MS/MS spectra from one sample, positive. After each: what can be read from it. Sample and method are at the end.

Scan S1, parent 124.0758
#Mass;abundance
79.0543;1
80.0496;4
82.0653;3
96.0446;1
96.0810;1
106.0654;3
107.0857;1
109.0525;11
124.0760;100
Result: C7H10NO+; most likely C7H9NO as [M+H]+. No structure assigned. Class: Pyridines and derivatives. Estimated probability 0.88. It comes off at 129 s.
Peaks: 79.0543: C6H7+; 80.0496: C5H6N+; 82.0653: C5H8N+; 96.0446: C5H6NO+; 96.0810: C6H10N+; 106.0654: C7H8N+; 109.0525: C6H7NO+•; 124.0760: C7H10NO+ (precursor)
Possible structures for C7H9NO [M+H]+ (probability): 2-ethylpyridin-3-ol, CCc1ncccc1O 6%; 5-ethylpyridin-3-ol, CCc1cncc(O)c1 4%; none of these 90%

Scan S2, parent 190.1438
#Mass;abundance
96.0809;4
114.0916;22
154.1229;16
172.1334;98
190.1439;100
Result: Level 3: related to the [M+H]+ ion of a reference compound, CCCNC(C=O)C(O)C(O)C(O)CO, with -O2 (-31.9898 Da). (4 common, 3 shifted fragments) Formula C9H19NO3, [M+H]+. The scaffold is a hypothesis. It comes off at 133 s.
Peaks: 114.0916: C6H12NO+; 154.1229: C9H16NO+; 172.1334: C9H18NO2+; 190.1439: C9H20NO3+ (precursor)

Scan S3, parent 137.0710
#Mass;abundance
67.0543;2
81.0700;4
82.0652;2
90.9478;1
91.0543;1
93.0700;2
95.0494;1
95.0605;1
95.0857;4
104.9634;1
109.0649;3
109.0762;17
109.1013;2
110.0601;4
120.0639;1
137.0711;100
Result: The ion is C7H9N2O+. Estimated probability 1.00. It comes off at 142 s.
Peaks: 67.0543: C5H7+; 81.0700: C6H9+; 82.0652: C5H8N+; 95.0494: C6H7O+; 95.0605: C5H7N2+; 109.0762: C6H9N2+; 110.0601: C6H8NO+; 137.0711: C7H9N2O+ (precursor)

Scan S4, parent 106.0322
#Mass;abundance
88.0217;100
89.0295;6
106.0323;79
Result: C3H8NOS+; most likely C3H7NOS as [M+H]+. No structure assigned. Estimated probability 0.96. It comes off at 149 s.
Peaks: 88.0217: C3H6NS+; 106.0323: C3H8NOS+ (precursor)

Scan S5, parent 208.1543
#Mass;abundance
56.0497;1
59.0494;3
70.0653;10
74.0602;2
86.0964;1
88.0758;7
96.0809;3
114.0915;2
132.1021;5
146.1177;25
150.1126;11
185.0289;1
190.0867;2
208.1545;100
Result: The ion is C9H22NO4+. Estimated probability 1.00. It comes off at 150 s.
Peaks: 56.0497: C3H6N+; 59.0494: C3H7O+; 70.0653: C4H8N+; 74.0602: C3H8NO+; 86.0964: C5H12N+; 88.0758: C4H10NO+; 96.0809: C6H10N+; 114.0915: C6H12NO+; 132.1021: C6H14NO2+; 146.1177: C7H16NO2+; 150.1126: C6H16NO3+; 208.1545: C9H22NO4+ (precursor)
Possible structures for C9H22NO4 [M]+ (probability): tris(2-hydroxyethyl)-(2-hydroxypropyl)azanium, CC(O)C[N+](CCO)(CCO)CCO 19%; none of these 81%

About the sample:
MS platform: Q Exactive HF
Method: LC-HRMS Q Exactive HF, positive mode
Setting: river, Luxembourg monitoring
Extract: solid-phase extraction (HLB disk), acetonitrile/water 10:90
Material: river surface water
Data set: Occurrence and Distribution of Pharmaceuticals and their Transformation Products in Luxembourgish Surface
